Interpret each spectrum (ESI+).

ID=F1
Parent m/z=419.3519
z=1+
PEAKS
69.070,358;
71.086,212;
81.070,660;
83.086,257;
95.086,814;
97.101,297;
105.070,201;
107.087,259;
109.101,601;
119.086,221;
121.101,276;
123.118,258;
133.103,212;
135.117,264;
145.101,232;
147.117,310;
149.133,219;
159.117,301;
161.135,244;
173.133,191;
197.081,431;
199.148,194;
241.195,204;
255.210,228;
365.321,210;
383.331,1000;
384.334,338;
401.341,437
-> Composition C27H47O3+; not identified further. Class: Steroids and steroid derivatives. Retention 5.4 min.
Peak formulas, by exact mass: 69.070 C5H9+; 71.086 C5H11+; 81.070 C6H9+; 83.086 C6H11+; 95.086 C7H11+; 97.101 C7H13+; 105.070 C8H9+; 107.087 C8H11+; 109.101 C8H13+; 119.086 C9H11+; 121.101 C9H13+; 135.117 C10H15+; 145.101 C11H13+; 147.117 C11H15+; 149.133 C11H17+; 159.117 C12H15+; 173.133 C13H17+; 199.148 C15H19+; 365.321 C27H41+ (3 H2O lost); 383.331 C27H43O+ (2 H2O lost); 401.341 C27H45O2+ (H2O lost)

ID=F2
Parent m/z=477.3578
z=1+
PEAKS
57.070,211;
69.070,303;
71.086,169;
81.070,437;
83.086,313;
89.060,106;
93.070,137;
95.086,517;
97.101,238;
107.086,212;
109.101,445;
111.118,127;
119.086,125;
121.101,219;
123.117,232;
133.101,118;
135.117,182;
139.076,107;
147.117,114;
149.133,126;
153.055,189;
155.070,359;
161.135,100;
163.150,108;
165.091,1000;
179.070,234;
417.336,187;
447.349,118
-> Composition C29H49O5+; not identified further. Another ion of the same compound would help confirm this. Retention 5.7 min.
Peak formulas, by exact mass: 57.070 C4H9+; 69.070 C5H9+; 71.086 C5H11+; 81.070 C6H9+; 83.086 C6H11+; 93.070 C7H9+; 95.086 C7H11+; 97.101 C7H13+; 107.086 C8H11+; 109.101 C8H13+; 111.118 C8H15+; 119.086 C9H11+; 121.101 C9H13+; 123.117 C9H15+; 133.101 C10H13+; 135.117 C10H15+; 139.076 C8H11O2+; 147.117 C11H15+; 149.133 C11H17+; 153.055 C8H9O3+; 155.070 C8H11O3+; 165.091 C10H13O2+; 179.070 C10H11O3+; 417.336 C27H45O3+ (C2H4O2 lost); 447.349 C28H47O4+ (CH2O lost)

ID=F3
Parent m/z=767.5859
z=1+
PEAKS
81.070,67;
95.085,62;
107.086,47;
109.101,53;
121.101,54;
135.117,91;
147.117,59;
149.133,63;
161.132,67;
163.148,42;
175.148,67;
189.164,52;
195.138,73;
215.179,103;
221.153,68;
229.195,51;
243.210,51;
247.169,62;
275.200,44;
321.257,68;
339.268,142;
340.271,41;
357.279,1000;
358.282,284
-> Composition C48H79O7+; not identified further. Another ion of the same compound would help confirm this. Retention 5.0 min.
Peak formulas, by exact mass: 81.070 C6H9+; 95.085 C7H11+; 107.086 C8H11+; 109.101 C8H13+; 121.101 C9H13+; 135.117 C10H15+; 147.117 C11H15+; 149.133 C11H17+; 161.132 C12H17+; 163.148 C12H19+; 175.148 C13H19+; 189.164 C14H21+; 195.138 C12H19O2+; 215.179 C16H23+; 221.153 C14H21O2+; 229.195 C17H25+; 243.210 C18H27+; 247.169 C16H23O2+; 275.200 C18H27O2+; 321.257 C24H33+; 339.268 C24H35O+; 357.279 C24H37O2+

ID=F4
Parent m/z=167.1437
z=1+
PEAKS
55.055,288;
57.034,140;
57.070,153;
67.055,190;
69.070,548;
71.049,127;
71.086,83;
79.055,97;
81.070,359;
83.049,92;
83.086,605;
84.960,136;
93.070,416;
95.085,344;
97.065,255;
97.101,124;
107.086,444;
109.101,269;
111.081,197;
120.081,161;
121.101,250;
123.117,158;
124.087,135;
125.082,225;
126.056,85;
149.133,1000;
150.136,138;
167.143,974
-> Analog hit: 12-Hydroxy lauric acid | O=C(O)CCCCCCCCCCCO | [M+H-2H2O]+ | delta -14.0157 | -CH2. That gives C11H19O+. The link is tentative. Retention 5.5 min.
Peak formulas, by exact mass: 55.055 C4H7+ (C7H12O lost); 57.034 C3H5O+ (C8H14 lost); 57.070 C4H9+ (C7H10O lost); 67.055 C5H7+ (C6H12O lost); 69.070 C5H9+ (C6H10O lost); 71.049 C4H7O+ (C7H12 lost); 71.086 C5H11+ (C6H8O lost); 79.055 C6H7+ (C5H12O lost); 81.070 C6H9+ (C5H10O lost); 83.049 C5H7O+ (C6H12 lost); 83.086 C6H11+ (C5H8O lost); 93.070 C7H9+ (C4H10O lost); 95.085 C7H11+ (C4H8O lost); 97.065 C6H9O+ (C5H10 lost); 97.101 C7H13+ (C4H6O lost); 107.086 C8H11+ (C3H8O lost); 109.101 C8H13+ (C3H6O lost); 111.081 C7H11O+ (C4H8 lost); 121.101 C9H13+ (C2H6O lost); 123.117 C9H15+ (C2H4O lost); 149.133 C11H17+ (H2O lost); 167.143 precursor

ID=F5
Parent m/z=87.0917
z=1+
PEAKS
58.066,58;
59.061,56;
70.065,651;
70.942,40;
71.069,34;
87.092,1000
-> Composition C4H11N2+; not identified further. Retention 5.7 min.
Peak formulas, by exact mass: 58.066 C3H8N+ (CH3N lost); 59.061 C2H7N2+ (C2H4 lost); 70.065 C4H8N+ (NH3 lost); 87.092 precursor

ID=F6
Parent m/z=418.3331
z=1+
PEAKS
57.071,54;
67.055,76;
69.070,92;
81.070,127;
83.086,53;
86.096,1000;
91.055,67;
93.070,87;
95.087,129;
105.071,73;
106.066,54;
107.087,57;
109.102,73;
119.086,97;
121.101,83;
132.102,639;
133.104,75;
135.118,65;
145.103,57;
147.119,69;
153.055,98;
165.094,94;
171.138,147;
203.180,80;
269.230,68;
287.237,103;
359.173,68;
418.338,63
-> Ion C26H44NO3+, likely [M+H]+ of C26H43NO3; structure open. Class: Carboxylic acids and derivatives. Retention 5.7 min.
Peak formulas, by exact mass: 57.071 C4H9+; 67.055 C5H7+; 69.070 C5H9+; 81.070 C6H9+; 83.086 C6H11+; 86.096 C5H12N+; 91.055 C7H7+; 93.070 C7H9+; 95.087 C7H11+; 105.071 C8H9+; 106.066 C7H8N+; 107.087 C8H11+; 109.102 C8H13+; 119.086 C9H11+; 121.101 C9H13+; 132.102 C6H14NO2+; 153.055 C8H9O3+; 171.138 C10H19O2+; 203.180 C15H23+; 287.237 C20H31O+ (C6H13NO2 lost)

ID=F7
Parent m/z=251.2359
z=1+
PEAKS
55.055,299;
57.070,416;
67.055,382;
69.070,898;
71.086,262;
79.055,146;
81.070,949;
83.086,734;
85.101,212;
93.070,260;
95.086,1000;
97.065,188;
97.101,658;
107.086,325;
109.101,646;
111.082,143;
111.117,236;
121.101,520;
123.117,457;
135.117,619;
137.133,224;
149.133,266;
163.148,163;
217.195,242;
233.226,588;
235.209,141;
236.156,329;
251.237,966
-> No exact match. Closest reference: FA 16:1 ([M+H-H2O]+ 237.2213), shifted by +14.0157 (+CH2). That gives C17H31O+. Likely change: one more CH2 (methylated form or homolog). Retention 5.4 min.
Peak formulas, by exact mass: 55.055 C4H7+ (C13H24O lost); 57.070 C4H9+ (C13H22O lost); 67.055 C5H7+ (C12H24O lost); 69.070 C5H9+ (C12H22O lost); 71.086 C5H11+ (C12H20O lost); 79.055 C6H7+ (C11H24O lost); 81.070 C6H9+ (C11H22O lost); 83.086 C6H11+ (C11H20O lost); 85.101 C6H13+ (C11H18O lost); 93.070 C7H9+ (C10H22O lost); 95.086 C7H11+ (C10H20O lost); 97.065 C6H9O+ (C11H22 lost); 97.101 C7H13+ (C10H18O lost); 107.086 C8H11+ (C9H20O lost); 109.101 C8H13+ (C9H18O lost); 111.082 C7H11O+ (C10H20 lost); 111.117 C8H15+ (C9H16O lost); 121.101 C9H13+ (C8H18O lost); 123.117 C9H15+ (C8H16O lost); 135.117 C10H15+ (C7H16O lost); 137.133 C10H17+ (C7H14O lost); 149.133 C11H17+ (C6H14O lost); 163.148 C12H19+ (C5H12O lost); 233.226 C17H29+ (H2O lost); 251.237 precursor

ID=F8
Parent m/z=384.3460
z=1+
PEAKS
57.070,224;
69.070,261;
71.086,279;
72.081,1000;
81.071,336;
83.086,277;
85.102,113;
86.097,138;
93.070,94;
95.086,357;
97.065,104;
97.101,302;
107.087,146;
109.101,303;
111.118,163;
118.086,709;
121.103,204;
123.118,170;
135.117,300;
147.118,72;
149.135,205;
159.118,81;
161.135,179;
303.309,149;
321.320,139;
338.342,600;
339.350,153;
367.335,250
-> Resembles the [M+H]+ spectrum of FA 16:1 amide of norvaline (m/z 354.3003); the precursor differs by +C2H6. Formula C23H45NO3, [M+H]+. The formula is firmer than the structure. Retention 5.9 min.
Peak formulas, by exact mass: 57.070 C4H9+; 69.070 C5H9+; 71.086 C5H11+; 72.081 C4H10N+; 81.071 C6H9+; 83.086 C6H11+; 85.102 C6H13+; 93.070 C7H9+; 95.086 C7H11+; 97.065 C6H9O+; 97.101 C7H13+; 109.101 C8H13+; 111.118 C8H15+; 118.086 C5H12NO2+; 123.118 C9H15+; 135.117 C10H15+; 159.118 C12H15+; 338.342 C22H44NO+ (CH2O2 lost)

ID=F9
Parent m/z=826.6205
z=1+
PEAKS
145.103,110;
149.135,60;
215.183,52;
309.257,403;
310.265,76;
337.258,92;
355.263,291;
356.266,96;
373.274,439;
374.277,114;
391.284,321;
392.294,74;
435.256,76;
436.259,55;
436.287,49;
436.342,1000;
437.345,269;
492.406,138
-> Composition C50H84NO8+; not identified further. Another ion of the same compound would help confirm this. Retention 4.8 min.
Peak formulas, by exact mass: 309.257 C23H33+; 337.258 C17H37O6+; 355.263 C24H35O2+; 373.274 C24H37O3+; 391.284 C24H39O4+; 392.294 C27H38NO+; 436.342 C26H46NO4+; 492.406 C30H54NO4+

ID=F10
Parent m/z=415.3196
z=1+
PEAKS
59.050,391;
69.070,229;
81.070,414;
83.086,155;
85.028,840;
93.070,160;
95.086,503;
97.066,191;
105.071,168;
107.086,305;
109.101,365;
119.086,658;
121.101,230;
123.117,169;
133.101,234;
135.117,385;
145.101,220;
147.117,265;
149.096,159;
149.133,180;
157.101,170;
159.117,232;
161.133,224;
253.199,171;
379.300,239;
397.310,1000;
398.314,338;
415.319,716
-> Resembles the [M+H-H2O]+ spectrum of cholestan-6-oxo-3,5-diol (LMST01010126) (CC(C)CCCC(C)C1CCC2C3CC(=O)C4(O)CC(O)CCC4(C)C3CCC12C, m/z 401.3414); the precursor differs by +O -H2. That gives C27H43O3+. The link is tentative. Retention 5.3 min.
Peak formulas, by exact mass: 69.070 C5H9+; 81.070 C6H9+; 83.086 C6H11+; 93.070 C7H9+; 95.086 C7H11+; 97.066 C6H9O+; 105.071 C8H9+; 107.086 C8H11+; 109.101 C8H13+; 119.086 C9H11+; 121.101 C9H13+; 123.117 C9H15+; 133.101 C10H13+; 135.117 C10H15+; 145.101 C11H13+; 147.117 C11H15+; 149.096 C10H13O+; 149.133 C11H17+; 157.101 C12H13+; 159.117 C12H15+; 161.133 C12H17+; 379.300 C27H39O+ (2 H2O lost); 397.310 C27H41O2+ (H2O lost); 415.319 precursor

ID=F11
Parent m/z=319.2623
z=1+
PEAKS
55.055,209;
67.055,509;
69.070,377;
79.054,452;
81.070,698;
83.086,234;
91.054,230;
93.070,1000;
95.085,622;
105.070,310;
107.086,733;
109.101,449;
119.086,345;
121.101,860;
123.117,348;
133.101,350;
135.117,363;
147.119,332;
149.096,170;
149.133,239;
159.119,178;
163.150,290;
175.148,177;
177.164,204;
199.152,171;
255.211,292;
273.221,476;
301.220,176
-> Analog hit: FA 20:3;O | [M+H-H2O]+ | delta +14.0157 | +CH2. Ion formula C21H35O2+. Reads as one more CH2 (methylated form or homolog). The scaffold is a hypothesis. Retention 5.6 min.
Peak formulas, by exact mass: 55.055 C4H7+; 67.055 C5H7+; 69.070 C5H9+; 79.054 C6H7+; 81.070 C6H9+; 83.086 C6H11+; 91.054 C7H7+; 93.070 C7H9+; 95.085 C7H11+; 105.070 C8H9+; 107.086 C8H11+; 109.101 C8H13+; 119.086 C9H11+; 121.101 C9H13+ (C12H22O2 lost); 123.117 C9H15+ (C12H20O2 lost); 133.101 C10H13+ (C11H22O2 lost); 135.117 C10H15+ (C11H20O2 lost); 149.096 C10H13O+ (C11H22O lost); 149.133 C11H17+ (C10H18O2 lost); 175.148 C13H19+ (C8H16O2 lost); 177.164 C13H21+ (C8H14O2 lost)

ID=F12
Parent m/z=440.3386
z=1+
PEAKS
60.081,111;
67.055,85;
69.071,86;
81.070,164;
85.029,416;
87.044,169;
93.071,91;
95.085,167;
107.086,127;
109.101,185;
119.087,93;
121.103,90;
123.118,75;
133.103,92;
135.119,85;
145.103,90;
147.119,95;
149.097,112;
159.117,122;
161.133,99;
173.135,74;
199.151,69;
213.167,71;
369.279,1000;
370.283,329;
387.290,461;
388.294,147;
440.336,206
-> [M+H]+ of CAR 18:2;O, C25H45NO5 (rule-based lipid annotation). Retention 4.6 min.
Peak formulas, by exact mass: 60.081 C3H10N+; 67.055 C5H7+; 69.071 C5H9+; 81.070 C6H9+; 85.029 C4H5O2+; 87.044 C4H7O2+; 93.071 C7H9+; 95.085 C7H11+; 107.086 C8H11+; 109.101 C8H13+; 149.097 C10H13O+; 159.117 C12H15+; 161.133 C12H17+; 369.279 C25H37O2+ (H9NO3 lost); 387.290 C25H39O3+ (2 H2O + NH3 lost); 440.336 precursor

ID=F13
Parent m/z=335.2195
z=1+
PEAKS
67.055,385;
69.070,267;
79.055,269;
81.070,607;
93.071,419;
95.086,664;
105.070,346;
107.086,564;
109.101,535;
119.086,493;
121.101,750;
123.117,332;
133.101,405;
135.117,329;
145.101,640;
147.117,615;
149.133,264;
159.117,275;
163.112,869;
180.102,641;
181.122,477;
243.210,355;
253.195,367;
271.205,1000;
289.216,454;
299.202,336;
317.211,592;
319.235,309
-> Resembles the [M+H-2H2O]+ spectrum of FA 18:2;O3 (m/z 293.2111); the precursor differs by +C2H2O. Ion formula C20H31O4+. Treat the relationship as a lead only. Retention 4.5 min.
Peak formulas, by exact mass: 67.055 C5H7+; 69.070 C5H9+; 79.055 C6H7+; 81.070 C6H9+; 93.071 C7H9+; 95.086 C7H11+; 105.070 C8H9+; 107.086 C8H11+; 109.101 C8H13+; 119.086 C9H11+; 121.101 C9H13+; 123.117 C9H15+; 133.101 C10H13+; 135.117 C10H15+; 145.101 C11H13+ (C9H18O4 lost); 147.117 C11H15+ (C9H16O4 lost); 149.133 C11H17+ (C9H14O4 lost); 159.117 C12H15+ (C8H16O4 lost); 163.112 C11H15O+ (C9H16O3 lost); 271.205 C19H27O+ (CH2O2 + H2O lost); 289.216 C19H29O2+ (CH2O2 lost); 299.202 C20H27O2+ (2 H2O lost); 317.211 C20H29O3+ (H2O lost)

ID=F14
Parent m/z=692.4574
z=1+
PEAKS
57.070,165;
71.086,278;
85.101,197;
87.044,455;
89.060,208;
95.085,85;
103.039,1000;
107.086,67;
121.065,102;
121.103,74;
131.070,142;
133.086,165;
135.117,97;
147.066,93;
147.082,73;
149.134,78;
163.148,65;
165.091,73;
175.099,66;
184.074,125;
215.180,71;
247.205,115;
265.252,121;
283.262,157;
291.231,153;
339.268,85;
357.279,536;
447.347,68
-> Ion C35H66NO12+, likely [M+NH4]+ of C35H62O12; structure open. Retention 5.4 min.
Peak formulas, by exact mass: 57.070 C4H9+; 71.086 C5H11+; 85.101 C6H13+; 87.044 C4H7O2+; 89.060 C4H9O2+; 95.085 C7H11+; 103.039 C4H7O3+; 107.086 C8H11+; 121.065 C8H9O+; 131.070 C6H11O3+; 133.086 C6H13O3+; 135.117 C10H15+; 147.066 C6H11O4+; 163.148 C12H19+; 165.091 C10H13O2+; 184.074 C9H12O4+•; 215.180 C16H23+; 247.205 C17H27O+; 265.252 C18H33O+; 283.262 C18H35O2+; 291.231 C19H31O2+; 339.268 C24H35O+; 357.279 C24H37O2+
Possible structures for C35H62O12 [M+NH4]+ (probability): CCCCCCCCCc1ccc(OCCOCCOCCOCCOCCOCCOCCOCCOCCOCC(=O)O)cc1 0.48; CCC(C)CCC(CC)c1ccc(OCCOCCOCCOCCOCCOCCOCCOCCOCCOCC(=O)O)cc1 0.07; not listed 0.45

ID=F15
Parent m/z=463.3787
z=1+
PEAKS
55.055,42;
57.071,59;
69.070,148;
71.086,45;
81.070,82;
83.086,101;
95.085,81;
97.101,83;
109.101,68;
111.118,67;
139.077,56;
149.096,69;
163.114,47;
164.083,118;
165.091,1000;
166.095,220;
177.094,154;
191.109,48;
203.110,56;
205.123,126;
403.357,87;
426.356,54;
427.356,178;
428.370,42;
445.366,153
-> Composition C29H51O4+; not identified further. Class: Prenol lipids. Retention 5.9 min.
Peak formulas, by exact mass: 55.055 C4H7+; 57.071 C4H9+; 69.070 C5H9+; 71.086 C5H11+; 81.070 C6H9+; 83.086 C6H11+; 95.085 C7H11+; 97.101 C7H13+; 109.101 C8H13+; 111.118 C8H15+; 149.096 C10H13O+; 164.083 C10H12O2+•; 165.091 C10H13O2+; 205.123 C13H17O2+; 403.357 C27H47O2+ (C2H4O2 lost); 427.356 C29H47O2+ (2 H2O lost); 445.366 C29H49O3+ (H2O lost)

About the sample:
Organism or sample type: Mus musculus
MS platform: Q-Exactive
Study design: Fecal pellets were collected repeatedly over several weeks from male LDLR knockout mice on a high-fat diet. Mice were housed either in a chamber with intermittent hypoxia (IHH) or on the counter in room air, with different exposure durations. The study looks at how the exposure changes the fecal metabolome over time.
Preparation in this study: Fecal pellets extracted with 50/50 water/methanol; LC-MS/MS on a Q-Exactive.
Run details: material: feces; cage: 8; latitude and longitude as deposited: 32.84 N, 117.26 W; extract: 50/50 water/methanol; setting: On counter; genotype: LDLR knockout; treatment: room air control; medium: high-fat diet; time: collection 5; dose: 6 weeks
Dataset: Mouse Fecal Metabolites
Tags: Mouse, Fecal, Feces
